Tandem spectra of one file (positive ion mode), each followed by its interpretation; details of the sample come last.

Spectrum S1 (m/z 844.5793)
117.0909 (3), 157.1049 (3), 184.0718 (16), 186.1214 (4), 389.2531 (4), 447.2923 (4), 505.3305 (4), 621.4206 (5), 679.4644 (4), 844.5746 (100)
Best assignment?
Ion formula C47H84NNaO8P+; adduct and structure open. Class: Glycerophospholipids. Another ion of the same compound would help confirm this. Confidence 0.95. Retention time: 10.5 min.
Assigned peaks: 117.0909 C6H13O2+; 844.5746 precursor

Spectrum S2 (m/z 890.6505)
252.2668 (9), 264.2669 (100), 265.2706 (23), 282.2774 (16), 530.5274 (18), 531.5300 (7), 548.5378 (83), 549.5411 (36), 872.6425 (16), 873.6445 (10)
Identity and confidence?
C48H92NO13+; most likely C48H91NO13 as [M+H]+. No structure assigned. Confidence 0.99. Retention time: 10.6 min.
Assigned peaks: 252.2668 C17H34N+; 264.2669 C18H34N+; 282.2774 C18H36NO+; 530.5274 C36H68NO+; 548.5378 C36H70NO2+; 872.6425 C48H90NO12+

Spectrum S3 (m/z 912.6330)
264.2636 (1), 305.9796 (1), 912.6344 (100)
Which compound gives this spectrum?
[M+Na]+ of Hex2Cer 36:1;O2, C48H91NO13. Another ion of the same compound would help confirm this. Confidence 0.92. Retention time: 10.7 min.
Assigned peaks: 264.2636 C16H35NNa+; 912.6344 precursor

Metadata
Source given for the study: food metagenome
Mass spectrometer: maXis
Extract: ethanol-water
Material: food
Method: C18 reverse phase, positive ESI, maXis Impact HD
Study: GFOP - Food - Plate1-26;28
